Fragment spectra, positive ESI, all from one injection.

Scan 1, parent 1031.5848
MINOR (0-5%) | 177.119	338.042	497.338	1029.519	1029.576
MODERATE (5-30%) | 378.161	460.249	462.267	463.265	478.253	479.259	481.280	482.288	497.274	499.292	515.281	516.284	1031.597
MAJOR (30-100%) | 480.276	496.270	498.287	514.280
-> The ion is C52H91N2O14S2+. Likely class: Steroids and steroid derivatives. Observed at 4.5 min.

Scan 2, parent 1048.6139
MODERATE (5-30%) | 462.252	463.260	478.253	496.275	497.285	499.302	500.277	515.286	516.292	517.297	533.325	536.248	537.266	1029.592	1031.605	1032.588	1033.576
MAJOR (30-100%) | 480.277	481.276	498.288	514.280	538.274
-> The ion is C52H94N3O14S2+. This ion alone may not settle the call. Observed at 4.4 min.
Peak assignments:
  m/z 1032.588 C51H90N3O14S2+ loss of CH4

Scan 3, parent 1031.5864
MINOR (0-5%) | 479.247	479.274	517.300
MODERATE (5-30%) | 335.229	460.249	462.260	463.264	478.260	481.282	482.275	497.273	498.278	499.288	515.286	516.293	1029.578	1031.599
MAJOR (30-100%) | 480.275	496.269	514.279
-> The ion is C52H91N2O14S2+. Likely class: Steroids and steroid derivatives. Observed at 4.5 min.
Peak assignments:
  m/z 498.278 C36H36NO+
  m/z 1031.599 precursor
Chance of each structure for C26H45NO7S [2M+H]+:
  0.30 taurohyocholic acid, CC(CCC(=O)NCCS(=O)(=O)O)C1CCC2C3C(O)C(O)C4CC(O)CCC4(C)C3CCC12C
  0.13 Taurocholic acid, CC(CCC(=O)NCCS(=O)(=O)O)C1CCC2C3C(O)CC4CC(O)CCC4(C)C3CC(O)C12C
  0.57 none of these

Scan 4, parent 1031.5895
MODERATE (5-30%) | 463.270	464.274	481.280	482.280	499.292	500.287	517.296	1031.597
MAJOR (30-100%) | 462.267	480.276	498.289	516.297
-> The ion is C52H91N2O14S2+. Observed at 4.8 min.

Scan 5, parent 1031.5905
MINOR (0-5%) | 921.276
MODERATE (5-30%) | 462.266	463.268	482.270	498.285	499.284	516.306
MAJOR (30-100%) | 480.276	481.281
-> The ion is C52H91N2O14S2+. Likely class: Steroids and steroid derivatives. Observed at 4.4 min.
Chance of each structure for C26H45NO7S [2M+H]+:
  0.30 taurohyocholic acid, CC(CCC(=O)NCCS(=O)(=O)O)C1CCC2C3C(O)C(O)C4CC(O)CCC4(C)C3CCC12C
  0.70 none of these

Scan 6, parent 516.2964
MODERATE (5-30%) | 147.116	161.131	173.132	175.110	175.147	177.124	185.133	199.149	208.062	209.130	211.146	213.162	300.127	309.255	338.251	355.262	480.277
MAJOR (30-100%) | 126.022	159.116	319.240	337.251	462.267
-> C26H46NO7S+; most likely C26H45NO7S as [M+H]+. No structure assigned. Likely class: Steroids and steroid derivatives. Observed at 4.3 min.
Peak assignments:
  m/z 126.022 C2H8NO3S+
  m/z 147.116 C11H15+
  m/z 173.132 C13H17+
  m/z 175.147 C13H19+
  m/z 185.133 C14H17+
  m/z 199.149 C15H19+
  m/z 208.062 C10H10NO4+
  m/z 300.127 C14H22NO4S+
  m/z 319.240 C24H31+
  m/z 337.251 C24H33O+
  m/z 355.262 C24H35O2+
  m/z 462.267 C26H40NO4S+ loss of 3 H2O
  m/z 480.277 C26H42NO5S+ loss of 2 H2O
Chance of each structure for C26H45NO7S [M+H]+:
  0.30 taurohyocholic acid, CC(CCC(=O)NCCS(=O)(=O)O)C1CCC2C3C(O)C(O)C4CC(O)CCC4(C)C3CCC12C
  0.05 CC(CCC(=O)NCCS(=O)(=O)O)C1CCC2C3(O)CCC4CC(O)CCC4(C)C3CC(O)C12C
  0.03 CC(CCC(=O)NCCS(=O)(=O)O)C1CCC2C3CC(O)C4CC(O)CCC4(C)C3CC(O)C12C
  0.62 none of these

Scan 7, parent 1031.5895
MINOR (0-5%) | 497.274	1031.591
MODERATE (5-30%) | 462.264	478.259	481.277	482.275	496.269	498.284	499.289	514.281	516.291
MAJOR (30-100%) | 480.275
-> The ion is C52H91N2O14S2+. Likely class: Steroids and steroid derivatives. Observed at 4.4 min.
Peak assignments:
  m/z 462.264 C29H36NO4+
Chance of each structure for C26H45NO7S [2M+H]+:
  0.30 taurohyocholic acid, CC(CCC(=O)NCCS(=O)(=O)O)C1CCC2C3C(O)C(O)C4CC(O)CCC4(C)C3CCC12C
  0.13 Taurocholic acid, CC(CCC(=O)NCCS(=O)(=O)O)C1CCC2C3C(O)CC4CC(O)CCC4(C)C3CC(O)C12C
  0.57 none of these

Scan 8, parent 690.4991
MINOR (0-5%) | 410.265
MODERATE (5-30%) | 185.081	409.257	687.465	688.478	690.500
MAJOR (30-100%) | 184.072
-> [M+H]+ of PC 29:1, C37H72NO8P (rule-based lipid annotation). Sum composition; the individual chains are not resolved. Observed at 9.1 min.
Peak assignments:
  m/z 184.072 C9H12O4+•
  m/z 185.081 C9H13O4+
  m/z 410.265 C19H41NO6P+
  m/z 690.500 precursor

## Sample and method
Species: Mus musculus
Mass spectrometer: maXis 4G
Treatment: vehicle
Material: gallbladder
Extract: methanol-water (7:3)
Dataset: Bile acids gavage experiment
